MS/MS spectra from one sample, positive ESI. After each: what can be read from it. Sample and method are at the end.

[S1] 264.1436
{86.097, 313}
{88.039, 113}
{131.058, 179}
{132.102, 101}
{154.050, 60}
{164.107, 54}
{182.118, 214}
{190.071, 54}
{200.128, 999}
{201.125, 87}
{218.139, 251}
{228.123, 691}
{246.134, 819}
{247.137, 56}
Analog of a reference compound (CC(C)CC(NC(C=O)C(O)C(O)C(O)CO)C(=O)O); mass difference -30.0106, -CH2O. That gives C11H21NO6 ([M+H]+). The scaffold is a hypothesis. Observed at 0.4 min.
Peaks: 86.097 C5H12N+; 88.039 C3H6NO2+; 132.102 C6H14NO2+; 164.107 C10H14NO+; 182.118 C10H16NO2+ loss of CH6O4; 190.071 C7H12NO5+ loss of C4H10O; 200.128 C10H18NO3+ loss of CH2O2 + H2O; 218.139 C10H20NO4+ loss of CH2O2; 228.123 C11H18NO4+ loss of 2 H2O; 246.134 C11H20NO5+ loss of H2O

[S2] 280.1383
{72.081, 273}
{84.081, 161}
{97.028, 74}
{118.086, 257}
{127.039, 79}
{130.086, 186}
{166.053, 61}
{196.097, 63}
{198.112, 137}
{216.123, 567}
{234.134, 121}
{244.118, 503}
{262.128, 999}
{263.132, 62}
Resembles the [M+H]+ spectrum of a known compound (CC(C)(C)C(N)C(=O)OCC(=O)C(O)C(O)C(O)CO, m/z 294.1547); the precursor differs by -CH2. Formula C11H21NO7, [M+H]+. The scaffold is a hypothesis. Observed at 0.3 min.
Peaks: 72.081 C4H10N+; 84.081 C5H10N+; 97.028 C5H5O2+; 118.086 C5H12NO2+; 130.086 C6H12NO2+; 196.097 C10H14NO3+ loss of CH8O4; 198.112 C10H16NO3+ loss of CH6O4; 216.123 C10H18NO4+ loss of CH2O2 + H2O; 234.134 C10H20NO5+ loss of CH2O2; 244.118 C11H18NO5+ loss of 2 H2O; 262.128 C11H20NO6+ loss of H2O

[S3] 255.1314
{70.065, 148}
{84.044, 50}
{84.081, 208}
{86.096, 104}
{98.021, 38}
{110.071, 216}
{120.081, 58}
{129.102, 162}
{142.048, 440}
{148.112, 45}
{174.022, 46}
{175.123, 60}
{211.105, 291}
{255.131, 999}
C10H20N2NaO4+; most likely C10H20N2O4 as [M+Na]+. No structure assigned. Likely class: Carboxylic acids and derivatives. Observed at 0.6 min.
Peaks: 70.065 C4H8N+; 84.044 C4H6NO+; 84.081 C5H10N+; 86.096 C5H12N+; 98.021 C2H5NNaO2+; 120.081 C8H10N+; 129.102 C6H13N2O+; 142.048 C4H9NNaO3+; 211.105 C8H16N2NaO3+ loss of C2H4O; 255.131 C10H20N2NaO4+ precursor
Structure candidates for C10H20N2O4 [M+Na]+, most likely first: 20% Thr-Ile, CCC(C)C(NC(=O)C(N)C(C)O)C(=O)O; 10% Threonylleucine, CC(C)CC(NC(=O)C(N)C(C)O)C(=O)O; 4% Ile-Thr, CCC(C)C(N)C(=O)NC(C(=O)O)C(C)O; 66% none of these

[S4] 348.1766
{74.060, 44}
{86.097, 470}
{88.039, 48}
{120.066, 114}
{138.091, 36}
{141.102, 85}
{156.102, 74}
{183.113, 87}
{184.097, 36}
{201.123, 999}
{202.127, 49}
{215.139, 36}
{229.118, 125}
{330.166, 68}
C14H26N3O7+; most likely C14H25N3O7 as [M+H]+. No structure assigned. Observed at 0.5 min.
Peaks: 74.060 C3H8NO+; 86.097 C5H12N+; 88.039 C3H6NO2+; 120.066 C4H10NO3+; 141.102 C7H13N2O+; 156.102 C8H14NO2+; 183.113 C9H15N2O2+; 201.123 C9H17N2O3+; 229.118 C10H17N2O4+; 330.166 C14H24N3O6+ loss of H2O
Structure candidates for C14H25N3O7 [M+H]+, most likely first: 20% Asp-Leu-Thr, CC(C)CC(NC(=O)C(N)CC(=O)O)C(=O)NC(C(=O)O)C(C)O; 13% Asp-Ile-Thr, CCC(C)C(NC(=O)C(N)CC(=O)O)C(=O)NC(C(=O)O)C(C)O; 67% none of these

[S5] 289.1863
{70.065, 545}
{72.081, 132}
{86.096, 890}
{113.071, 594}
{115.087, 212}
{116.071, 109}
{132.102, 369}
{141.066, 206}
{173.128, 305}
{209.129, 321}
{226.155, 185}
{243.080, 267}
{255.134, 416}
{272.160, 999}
C12H25N4O4+; most likely C12H24N4O4 as [M+H]+. No structure assigned. Likely class: Carboxylic acids and derivatives. Observed at 0.6 min.
Peaks: 70.065 C4H8N+; 72.081 C4H10N+; 86.096 C5H12N+; 113.071 C5H9N2O+; 115.087 C5H11N2O+; 116.071 C5H10NO2+; 132.102 C6H14NO2+; 141.066 C6H9N2O2+; 173.128 C8H17N2O2+; 209.129 C11H17N2O2+ loss of CH8N2O2; 226.155 C11H20N3O2+ loss of CH5NO2; 272.160 C12H22N3O4+ loss of NH3
Structure candidates for C12H24N4O4 [M+H]+, most likely first: 8% CCC(C)C(NC(=O)C(N)CCCNC(N)=O)C(=O)O (in silico); 5% CC(C)CC(NC(=O)C(N)CCCNC(N)=O)C(=O)O (in silico); 87% none of these

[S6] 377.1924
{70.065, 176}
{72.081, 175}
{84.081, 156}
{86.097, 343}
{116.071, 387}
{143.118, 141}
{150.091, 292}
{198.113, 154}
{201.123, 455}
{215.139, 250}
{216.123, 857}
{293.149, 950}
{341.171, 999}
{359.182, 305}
C16H29N2O8+; most likely C16H28N2O8 as [M+H]+. No structure assigned. Likely class: Carboxylic acids and derivatives. Observed at 0.5 min.
Peaks: 70.065 C4H8N+; 72.081 C4H10N+; 84.081 C5H10N+; 86.097 C5H12N+; 116.071 C5H10NO2+; 143.118 C7H15N2O+; 150.091 C9H12NO+; 198.113 C10H16NO3+; 201.123 C9H17N2O3+; 215.139 C10H19N2O3+; 216.123 C10H18NO4+; 293.149 C15H21N2O4+ loss of CH8O4; 341.171 C16H25N2O6+ loss of 2 H2O; 359.182 C16H27N2O7+ loss of H2O

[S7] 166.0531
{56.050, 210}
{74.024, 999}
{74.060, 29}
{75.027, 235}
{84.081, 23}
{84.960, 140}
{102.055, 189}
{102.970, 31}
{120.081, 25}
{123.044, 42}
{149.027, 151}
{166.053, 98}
Methionine sulfoxide, C5H11NO3S, [M+H]+, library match (level 2). SMILES S(C)(=O)CCC(N)C(=O)O No standard was run, so an isomer is possible. Belongs to Organic acids and derivatives / Carboxylic acids and derivatives. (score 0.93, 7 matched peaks). Observed at 0.3 min.
Peaks: 56.050 C3H6N+; 74.024 C2H4NO2+ loss of C3H8OS; 74.060 C3H8NO+ loss of C2H4O2S; 102.055 C4H8NO2+ (*CCC(N)C(=O)O); 149.027 C5H9O3S+ loss of NH3; 166.053 C5H12NO3S+ precursor

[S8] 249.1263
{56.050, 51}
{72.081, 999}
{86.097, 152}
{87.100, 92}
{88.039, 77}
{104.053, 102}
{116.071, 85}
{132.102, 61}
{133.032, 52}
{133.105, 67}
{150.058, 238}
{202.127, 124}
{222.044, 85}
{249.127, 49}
[M+H]+ of C10H20N2O3S; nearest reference CSCCC(NC(=O)C(N)C(C)C)C(=O)O, or a close isomer. Class: Organic acids and derivatives > Carboxylic acids and derivatives. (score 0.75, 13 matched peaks). Observed at 0.5 min.
Peaks: 56.050 C3H6N+; 72.081 C4H10N+; 86.097 C5H12N+; 104.053 C4H10NS+; 133.032 C5H9O2S+; 150.058 C5H12NO2S+ loss of C5H9NO; 249.127 C10H21N2O3S+ precursor

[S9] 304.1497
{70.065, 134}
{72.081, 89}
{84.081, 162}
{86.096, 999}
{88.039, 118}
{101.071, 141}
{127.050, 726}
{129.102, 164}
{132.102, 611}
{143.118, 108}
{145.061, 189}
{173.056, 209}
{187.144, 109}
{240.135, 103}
C12H22N3O6+; most likely C12H21N3O6 as [M+H]+. No structure assigned. Observed at 0.6 min.
Peaks: 70.065 C4H8N+; 72.081 C4H10N+; 84.081 C5H10N+; 86.096 C5H12N+; 88.039 C3H6NO2+; 101.071 C4H9N2O+; 127.050 C5H7N2O2+; 129.102 C6H13N2O+; 132.102 C6H14NO2+; 143.118 C7H15N2O+; 145.061 C5H9N2O3+; 173.056 C6H9N2O4+; 187.144 C9H19N2O2+; 240.135 C11H18N3O3+ loss of CH2O2 + H2O
Structure candidates for C12H21N3O6 [M+H]+, most likely first: 8% Gly-Asp-Ile, CCC(C)C(NC(=O)C(CC(=O)O)NC(=O)CN)C(=O)O; 6% Gly-Asp-Leu, CC(C)CC(NC(=O)C(CC(=O)O)NC(=O)CN)C(=O)O; 3% Asp-Gly-Leu, CC(C)CC(NC(=O)CNC(=O)C(N)CC(=O)O)C(=O)O; 83% none of these

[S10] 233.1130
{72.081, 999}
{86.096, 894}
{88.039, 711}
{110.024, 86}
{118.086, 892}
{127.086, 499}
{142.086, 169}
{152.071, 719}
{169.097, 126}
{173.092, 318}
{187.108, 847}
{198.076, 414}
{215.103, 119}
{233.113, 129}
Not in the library, but it fragments like aspartylleucine (CC(C)CC(NC(=O)C(N)CC(=O)O)C(=O)O) offset by -14.0157 = -CH2. Ion C9H17N2O5+, neutral C9H16N2O5. Reads as one CH2 fewer (demethylated form or lower homolog). The scaffold is a hypothesis. Observed at 0.4 min.
Peaks: 72.081 C4H10N+; 86.096 C5H12N+; 88.039 C3H6NO2+; 110.024 C5H4NO2+; 118.086 C5H12NO2+; 127.086 C6H11N2O+; 142.086 C7H12NO2+ loss of C2H5NO3; 152.071 C8H10NO2+ loss of CH7NO3; 169.097 C8H13N2O2+ loss of CH2O2 + H2O; 173.092 C7H13N2O3+ loss of C2H4O2; 187.108 C8H15N2O3+ loss of CH2O2; 198.076 C9H12NO4+ loss of H2O + NH3; 215.103 C9H15N2O4+ loss of H2O; 233.113 C9H17N2O5+ precursor

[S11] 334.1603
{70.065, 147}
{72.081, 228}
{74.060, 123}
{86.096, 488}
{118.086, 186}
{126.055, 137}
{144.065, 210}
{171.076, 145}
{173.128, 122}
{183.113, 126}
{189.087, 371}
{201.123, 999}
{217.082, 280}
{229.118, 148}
C13H24N3O7+; most likely C13H23N3O7 as [M+H]+. No structure assigned. Observed at 0.4 min.
Peaks: 70.065 C4H8N+; 72.081 C4H10N+; 74.060 C3H8NO+; 86.096 C5H12N+; 118.086 C5H12NO2+; 126.055 C6H8NO2+; 144.065 C6H10NO3+; 171.076 C7H11N2O3+; 173.128 C8H17N2O2+; 183.113 C9H15N2O2+; 189.087 C7H13N2O4+; 201.123 C9H17N2O3+; 217.082 C8H13N2O5+; 229.118 C10H17N2O4+

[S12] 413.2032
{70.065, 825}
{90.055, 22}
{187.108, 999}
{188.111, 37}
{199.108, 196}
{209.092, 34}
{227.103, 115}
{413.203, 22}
C18H29N4O7+; most likely C18H28N4O7 as [M+H]+. No structure assigned. Likely class: Polypeptides. Observed at 0.4 min.
Peaks: 70.065 C4H8N+; 187.108 C8H15N2O3+; 199.108 C9H15N2O3+; 227.103 C10H15N2O4+; 413.203 C18H29N4O7+ precursor
Structure candidates for C18H28N4O7 [M+H]+, most likely first: 20% CC(NC(=O)C1CCCN1C(=O)C(CCC(=O)O)NC(=O)C1CCCN1)C(=O)O (in silico); 80% none of these

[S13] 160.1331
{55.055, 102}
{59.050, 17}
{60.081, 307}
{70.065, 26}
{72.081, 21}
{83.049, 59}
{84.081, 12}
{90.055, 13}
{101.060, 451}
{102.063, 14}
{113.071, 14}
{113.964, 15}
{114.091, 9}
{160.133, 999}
Ion formula C8H18NO2+; adduct and structure open. Observed at 0.3 min.
Peaks: 55.055 C4H7+; 60.081 C3H10N+; 70.065 C4H8N+ loss of C4H10O2; 72.081 C4H10N+ loss of C4H8O2; 83.049 C5H7O+ loss of C3H11NO; 101.060 C5H9O2+ loss of C3H9N; 160.133 C8H18NO2+ precursor

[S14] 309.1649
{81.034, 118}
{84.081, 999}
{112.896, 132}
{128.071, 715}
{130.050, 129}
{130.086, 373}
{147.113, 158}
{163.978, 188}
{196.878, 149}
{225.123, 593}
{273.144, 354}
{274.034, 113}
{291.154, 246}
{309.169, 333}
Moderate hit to fructosyl-lysine, OCC(O)C(O)C(O)C(=O)CNCCCCC(N)C(=O)O; C12H24N2O7 as [M+H]+. The formula is firmer than the structure. Class: Organic acids and derivatives / Carboxylic acids and derivatives. Observed at 0.3 min.
Peaks: 81.034 C5H5O+; 84.081 C5H10N+; 128.071 C6H10NO2+; 130.086 C6H12NO2+; 147.113 C6H15N2O2+; 225.123 C11H17N2O3+ loss of CH8O4; 273.144 C12H21N2O5+ loss of 2 H2O; 291.154 C12H23N2O6+ loss of H2O; 309.169 C12H25N2O7+ precursor

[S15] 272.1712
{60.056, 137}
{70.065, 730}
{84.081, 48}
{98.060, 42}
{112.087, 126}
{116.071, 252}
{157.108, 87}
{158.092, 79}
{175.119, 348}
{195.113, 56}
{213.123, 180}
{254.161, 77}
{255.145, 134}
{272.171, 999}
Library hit: Prolylarginine; C11H21N5O3; [M+H]+; N=C(N)NCCCC(NC(=O)C1CCCN1)C(=O)O. Isomers are not excluded. Belongs to Organic acids and derivatives / Carboxylic acids and derivatives. Observed at 0.3 min.
Peaks: 70.065 C4H8N+ pyrrolinium (proline/pyrrolidine immonium); 84.081 C5H10N+; 98.060 C5H8NO+ (*C(=O)C1CCCN1); 112.087 C5H10N3+; 116.071 C5H10NO2+; 157.108 C6H13N4O+; 158.092 C6H12N3O2+ (*C(CCCNC(=N)N)C(=O)O); 175.119 C6H15N4O2+ (*NC(CCCNC(=N)N)C(=O)O); 195.113 C10H15N2O2+ loss of CH7N3O; 213.123 C10H17N2O3+ (*CCCC(NC(=O)C1CCCN1)C(=O)O); 254.161 C11H20N5O2+ loss of H2O; 255.145 C11H19N4O3+ loss of NH3; 272.171 C11H22N5O3+ precursor

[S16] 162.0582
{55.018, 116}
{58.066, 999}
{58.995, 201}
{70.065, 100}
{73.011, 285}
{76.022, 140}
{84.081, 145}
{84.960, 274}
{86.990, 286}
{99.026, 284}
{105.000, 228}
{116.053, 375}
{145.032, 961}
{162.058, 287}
C6H12NO2S+; most likely C6H11NO2S as [M+H]+. No structure assigned. Likely class: Carboxylic acids and derivatives. Observed at 0.4 min.
Peaks: 55.018 C3H3O+; 58.066 C3H8N+; 58.995 C2H3S+; 70.065 C4H8N+ loss of C2H4O2S; 73.011 C3H5S+ loss of C3H7NO2; 76.022 C2H6NS+ loss of C4H6O2; 84.081 C5H10N+ loss of CH2O2S; 86.990 C3H3OS+ loss of C3H9NO; 99.026 C5H7S+ loss of CH5NO2; 105.000 C3H5O2S+ loss of C3H7N; 116.053 C5H10NS+ loss of CH2O2; 145.032 C6H9O2S+ loss of NH3; 162.058 C6H12NO2S+ precursor
Structure candidates for C6H11NO2S [M+H]+, most likely first: 36% CC1(C)NC(C(=O)O)CS1; 16% 2-ethyl-1,3-thiazolidine-4-carboxylic acid, CCC1NC(C(=O)O)CS1; 48% none of these

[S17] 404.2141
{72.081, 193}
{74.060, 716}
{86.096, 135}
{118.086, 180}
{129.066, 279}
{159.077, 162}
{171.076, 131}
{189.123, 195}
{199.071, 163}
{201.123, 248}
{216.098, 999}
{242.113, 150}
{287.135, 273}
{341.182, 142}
C16H30N5O7+; most likely C16H29N5O7 as [M+H]+. No structure assigned. Likely class: Carboxylic acids and derivatives. Observed at 0.4 min.
Peaks: 72.081 C4H10N+; 74.060 C3H8NO+; 86.096 C5H12N+; 118.086 C5H12NO2+; 129.066 C5H9N2O2+; 159.077 C6H11N2O3+; 171.076 C7H11N2O3+; 189.123 C8H17N2O3+; 199.071 C8H11N2O4+; 201.123 C9H17N2O3+; 216.098 C8H14N3O4+; 242.113 C10H16N3O4+; 287.135 C11H19N4O5+; 341.182 C15H25N4O5+ loss of CH5NO2
Structure candidates for C16H29N5O7 [M+H]+, most likely first: 20% CC(NC(=O)C(CC(N)=O)NC(=O)C(N)C(C)O)C(=O)NC(C(=O)O)C(C)C (in silico); 80% none of these

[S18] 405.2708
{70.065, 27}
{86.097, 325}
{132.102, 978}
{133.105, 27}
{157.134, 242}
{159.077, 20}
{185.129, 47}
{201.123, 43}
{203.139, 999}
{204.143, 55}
Ion formula C18H37N4O6+; adduct and structure open. Observed at 0.6 min.
Peaks: 86.097 C5H12N+; 132.102 C6H14NO2+; 157.134 C8H17N2O+; 185.129 C9H17N2O2+; 201.123 C9H17N2O3+; 203.139 C9H19N2O3+

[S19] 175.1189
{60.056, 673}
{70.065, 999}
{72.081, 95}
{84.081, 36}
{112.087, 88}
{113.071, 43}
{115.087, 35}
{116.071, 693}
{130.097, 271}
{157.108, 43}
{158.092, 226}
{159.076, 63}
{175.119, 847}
Putatively Arginine (C6H14N4O2, [M+H]+): N=C(N)NCCCC(N)C(=O)O. Belongs to Organic acids and derivatives / Carboxylic acids and derivatives. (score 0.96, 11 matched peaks) May be an in-source fragment of S15. Observed at 0.3 min.
Peaks: 70.065 C4H8N+; 72.081 C4H10N+; 112.087 C5H10N3+ loss of CH5NO2; 113.071 C5H9N2O+ loss of CH6N2O; 115.087 C5H11N2O+ loss of CH4N2O; 116.071 C5H10NO2+ (*CCCC(N)C(=O)O); 130.097 C5H12N3O+ loss of CH3NO; 157.108 C6H13N4O+ loss of H2O; 158.092 C6H12N3O2+ loss of NH3; 175.119 C6H15N4O2+ precursor

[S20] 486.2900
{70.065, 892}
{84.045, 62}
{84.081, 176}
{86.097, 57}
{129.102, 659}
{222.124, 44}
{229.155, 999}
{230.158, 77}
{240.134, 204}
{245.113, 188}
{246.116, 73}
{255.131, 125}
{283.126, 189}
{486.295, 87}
C22H40N5O7+; most likely C22H39N5O7 as [M+H]+. No structure assigned. Observed at 0.6 min.
Peaks: 70.065 C4H8N+; 84.045 C4H6NO+; 84.081 C5H10N+; 86.097 C5H12N+; 129.102 C6H13N2O+; 222.124 C11H16N3O2+; 229.155 C11H21N2O3+; 240.134 C11H18N3O3+; 245.113 C10H17N2O5+; 283.126 C8H19N4O7+; 486.295 C22H40N5O7+ precursor

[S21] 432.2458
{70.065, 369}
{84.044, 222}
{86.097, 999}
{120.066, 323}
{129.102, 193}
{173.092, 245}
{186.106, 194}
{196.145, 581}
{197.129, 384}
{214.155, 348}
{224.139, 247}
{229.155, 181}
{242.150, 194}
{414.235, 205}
C18H34N5O7+; most likely C18H33N5O7 as [M+H]+. No structure assigned. Observed at 0.6 min.
Peaks: 70.065 C4H8N+; 84.044 C4H6NO+; 86.097 C5H12N+; 120.066 C4H10NO3+; 129.102 C6H13N2O+; 173.092 C7H13N2O3+; 196.145 C10H18N3O+; 197.129 C10H17N2O2+; 214.155 C10H20N3O2+; 224.139 C11H18N3O2+; 229.155 C11H21N2O3+; 242.150 C11H20N3O3+; 414.235 C18H32N5O6+ loss of H2O
Structure candidates for C18H33N5O7 [M+H]+, most likely first: 13% CC(C)CC(NC(=O)C(N)CCC(N)=O)C(=O)NC(C)C(=O)NC(C(=O)O)C(C)O (in silico); 4% CCC(C)C(NC(=O)C(N)CCC(N)=O)C(=O)NC(C)C(=O)NC(C(=O)O)C(C)O (in silico); 83% none of these

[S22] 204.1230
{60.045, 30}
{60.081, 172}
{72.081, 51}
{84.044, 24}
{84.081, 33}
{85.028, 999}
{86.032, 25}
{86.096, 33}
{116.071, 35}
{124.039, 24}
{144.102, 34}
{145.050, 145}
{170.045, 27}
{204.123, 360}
[M]+ of Acetylcarnitine (C9H18NO4); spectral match. C(CC(=O)O)(C[N+](C)(C)C)OC(C)=O. (Lipids and lipid-like molecules / Fatty Acyls). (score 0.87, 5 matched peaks). Observed at 0.3 min.
Peaks: 60.081 C3H10N+ protonated trimethylamine; 85.028 C4H5O2+ acylcarnitine marker; 144.102 C7H14NO2+ loss of C2H4O2; 145.050 C6H9O4+ (*CC(CC(=O)O)OC(C)=O); 204.123 C9H18NO4+ precursor

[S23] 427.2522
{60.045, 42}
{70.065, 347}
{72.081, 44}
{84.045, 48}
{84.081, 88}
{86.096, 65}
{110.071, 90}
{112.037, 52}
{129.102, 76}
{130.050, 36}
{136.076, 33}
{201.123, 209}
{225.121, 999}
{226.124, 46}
Ion formula C18H36N4NaO6+; adduct and structure open. Another ion of the same compound would help confirm this. Observed at 0.6 min.
Peaks: 60.045 C2H6NO+; 70.065 C4H8N+; 72.081 C4H10N+; 84.045 C4H6NO+; 84.081 C5H10N+; 86.096 C5H12N+; 110.071 C5H8N3+; 112.037 C3H7NNaO2+; 129.102 C6H13N2O+; 201.123 C9H17N2O3+; 225.121 C9H18N2NaO3+

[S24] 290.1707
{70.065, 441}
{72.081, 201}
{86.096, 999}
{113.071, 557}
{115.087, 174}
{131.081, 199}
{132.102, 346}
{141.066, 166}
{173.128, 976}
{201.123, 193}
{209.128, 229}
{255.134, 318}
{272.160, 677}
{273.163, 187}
C12H24N3O5+; most likely C12H23N3O5 as [M+H]+. No structure assigned. Observed at 0.6 min.
Peaks: 70.065 C4H8N+; 72.081 C4H10N+; 86.096 C5H12N+; 113.071 C5H9N2O+; 115.087 C5H11N2O+; 131.081 C5H11N2O2+; 132.102 C6H14NO2+; 141.066 C6H9N2O2+; 173.128 C8H17N2O2+; 201.123 C9H17N2O3+ loss of C3H7NO2; 209.128 C11H17N2O2+ loss of CH7NO3; 255.134 C12H19N2O4+ loss of H2O + NH3; 272.160 C12H22N3O4+ loss of H2O
Structure candidates for C12H23N3O5 [M+H]+, most likely first: 10% Ser-Ala-Ile, CCC(C)C(NC(=O)C(C)NC(=O)C(N)CO)C(=O)O; 6% Ala-Ser-Ile, CCC(C)C(NC(=O)C(CO)NC(=O)C(C)N)C(=O)O; 84% none of these

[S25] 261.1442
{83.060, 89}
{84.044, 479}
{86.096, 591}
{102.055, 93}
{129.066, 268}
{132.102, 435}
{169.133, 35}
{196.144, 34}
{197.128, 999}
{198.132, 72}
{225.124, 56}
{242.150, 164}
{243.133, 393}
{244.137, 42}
Ion formula C11H21N2O5+; adduct and structure open. Likely class: Carboxylic acids and derivatives. Observed at 0.5 min.
Peaks: 83.060 C4H7N2+; 84.044 C4H6NO+; 86.096 C5H12N+; 102.055 C4H8NO2+; 129.066 C5H9N2O2+; 132.102 C6H14NO2+; 197.128 C10H17N2O2+ loss of CH2O2 + H2O; 225.124 C11H17N2O3+ loss of 2 H2O; 243.133 C11H19N2O4+ loss of H2O

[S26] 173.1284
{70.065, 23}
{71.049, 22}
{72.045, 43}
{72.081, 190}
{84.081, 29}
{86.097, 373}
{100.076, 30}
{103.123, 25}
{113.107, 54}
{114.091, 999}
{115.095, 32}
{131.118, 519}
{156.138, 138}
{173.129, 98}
Level 2: N-(4-acetamidobutyl)acetamide | C8H16N2O2 | [M+H]+ | CC(=O)NCCCCNC(C)=O No standard was run, so an isomer is possible. Class: Carboxylic acids and derivatives. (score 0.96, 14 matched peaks). Observed at 0.4 min.
Peaks: 70.065 C4H8N+; 71.049 C4H7O+; 72.045 C3H6NO+; 72.081 C4H10N+; 84.081 C5H10N+ loss of C3H7NO2; 86.097 C5H12N+ loss of C3H5NO2; 100.076 C5H10NO+ (*CCCNC(C)=O); 103.123 C5H15N2+ loss of C3H2O2; 113.107 C6H13N2+ loss of C2H4O2; 114.091 C6H12NO+ (*CCCCNC(C)=O); 131.118 C6H15N2O+ loss of C2H2O; 173.129 C8H17N2O2+ precursor

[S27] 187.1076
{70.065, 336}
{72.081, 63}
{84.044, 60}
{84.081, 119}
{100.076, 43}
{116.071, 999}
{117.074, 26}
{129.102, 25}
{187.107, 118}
Ion formula C8H15N2O3+; adduct and structure open. Likely class: Carboxylic acids and derivatives. May be an in-source fragment. Observed at 0.3 min.
Peaks: 70.065 C4H8N+; 72.081 C4H10N+; 84.044 C4H6NO+; 84.081 C5H10N+; 100.076 C5H10NO+ loss of C3H5NO2; 116.071 C5H10NO2+ loss of C3H5NO; 187.107 C8H15N2O3+ precursor

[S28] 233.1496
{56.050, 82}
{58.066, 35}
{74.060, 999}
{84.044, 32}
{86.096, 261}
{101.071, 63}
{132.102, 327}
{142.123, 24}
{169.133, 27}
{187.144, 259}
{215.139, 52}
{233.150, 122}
Ion formula C10H21N2O4+; adduct and structure open. Likely class: Carboxylic acids and derivatives. Observed at 0.5 min.
Peaks: 56.050 C3H6N+; 74.060 C3H8NO+; 86.096 C5H12N+; 101.071 C4H9N2O+; 132.102 C6H14NO2+; 187.144 C9H19N2O2+ loss of CH2O2; 215.139 C10H19N2O3+ loss of H2O; 233.150 C10H21N2O4+ precursor

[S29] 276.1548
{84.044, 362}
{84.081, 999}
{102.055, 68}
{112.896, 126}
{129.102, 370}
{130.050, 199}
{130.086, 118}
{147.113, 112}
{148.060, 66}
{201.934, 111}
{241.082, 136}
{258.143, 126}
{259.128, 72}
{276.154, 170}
C11H22N3O5+; most likely C11H21N3O5 as [M+H]+. No structure assigned. Likely class: Carboxylic acids and derivatives. Observed at 0.3 min.
Peaks: 84.044 C4H6NO+; 84.081 C5H10N+; 102.055 C4H8NO2+; 129.102 C6H13N2O+; 130.050 C5H8NO3+; 130.086 C6H12NO2+; 147.113 C6H15N2O2+; 148.060 C5H10NO4+; 259.128 C11H19N2O5+ loss of NH3; 276.154 C11H22N3O5+ precursor
Structure candidates for C11H21N3O5 [M+H]+, most likely first: 44% H-Glu-Lys-OH, NCCCCC(NC(=O)C(N)CCC(=O)O)C(=O)O; 20% gamma-Glutamyllysine, NCCCCC(NC(=O)CCC(N)C(=O)O)C(=O)O; 11% lysylglutamic acid, NCCCCC(N)C(=O)NC(CCC(=O)O)C(=O)O; 25% none of these

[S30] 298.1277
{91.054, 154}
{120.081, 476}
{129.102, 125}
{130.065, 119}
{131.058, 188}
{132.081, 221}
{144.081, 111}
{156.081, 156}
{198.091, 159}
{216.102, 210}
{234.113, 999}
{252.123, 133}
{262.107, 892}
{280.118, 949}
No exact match. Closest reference: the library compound, O=CC(NC(Cc1ccccc1)C(=O)O)C(O)C(O)C(O)CO ([M+H]+ 328.1391), shifted by -30.0106 (-CH2O). Likely C14H19NO6, observed as [M+H]+. Treat the relationship as a lead only. Observed at 0.5 min.
Peaks: 91.054 C7H7+; 120.081 C8H10N+; 130.065 C9H8N+; 132.081 C9H10N+; 144.081 C10H10N+; 156.081 C11H10N+; 198.091 C13H12NO+; 216.102 C13H14NO2+ loss of CH6O4; 234.113 C13H16NO3+ loss of CH2O2 + H2O; 252.123 C13H18NO4+ loss of CH2O2; 262.107 C14H16NO4+ loss of 2 H2O; 280.118 C14H18NO5+ loss of H2O

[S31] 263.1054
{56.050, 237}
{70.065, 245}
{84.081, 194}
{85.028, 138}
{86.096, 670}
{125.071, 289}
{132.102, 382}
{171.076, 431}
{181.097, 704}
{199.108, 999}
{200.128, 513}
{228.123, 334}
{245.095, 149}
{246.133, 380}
Tentative composition C10H19N2O4S+. Observed at 0.4 min.
Peaks: 56.050 C3H6N+; 70.065 C4H8N+; 84.081 C5H10N+; 85.028 C4H5O2+; 86.096 C5H12N+; 125.071 C6H9N2O+; 132.102 C6H14NO2+; 171.076 C7H11N2O3+ loss of C3H8OS; 181.097 C9H13N2O2+ loss of CH6O2S; 199.108 C9H15N2O3+ loss of CH4OS; 200.128 C10H18NO3+ loss of HNOS; 245.095 C10H17N2O3S+ loss of H2O

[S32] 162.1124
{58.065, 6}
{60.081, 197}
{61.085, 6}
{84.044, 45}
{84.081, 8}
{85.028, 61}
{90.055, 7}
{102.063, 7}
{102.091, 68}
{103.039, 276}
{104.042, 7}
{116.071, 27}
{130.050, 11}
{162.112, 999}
Ion formula C7H16NO3+; adduct and structure open. Observed at 0.3 min.
Peaks: 60.081 C3H10N+; 84.044 C4H6NO+ loss of C3H10O2; 85.028 C4H5O2+ loss of C3H11NO; 102.091 C5H12NO+ loss of C2H4O2; 103.039 C4H7O3+ loss of C3H9N; 116.071 C5H10NO2+ loss of C2H6O; 162.112 C7H16NO3+ precursor

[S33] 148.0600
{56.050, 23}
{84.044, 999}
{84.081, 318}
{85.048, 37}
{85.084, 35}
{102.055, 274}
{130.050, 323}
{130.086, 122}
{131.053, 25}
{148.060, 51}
glutamic acid, C5H9NO4, [M+H]+, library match (level 2). SMILES C(CC(=O)O)C(N)C(=O)O. Belongs to Organic acids and derivatives > Carboxylic acids and derivatives. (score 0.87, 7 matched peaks). Observed at 0.3 min.
Peaks: 56.050 C3H6N+ loss of C2H4O4; 84.044 C4H6NO+ loss of CH2O2 + H2O; 102.055 C4H8NO2+ loss of CH2O2; 130.050 C5H8NO3+ loss of H2O; 148.060 C5H10NO4+ precursor

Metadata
Organism or sample type: Homo sapiens
Instrument: Q Exactive
Preparation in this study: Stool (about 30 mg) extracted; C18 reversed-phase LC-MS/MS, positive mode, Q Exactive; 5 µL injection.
Sample metadata: method: C18 reversed-phase, positive mode, Q Exactive; material: feces; clinical group: inflammatory bowel disease
Title: SEED - Hyperbaric
Keywords: stool
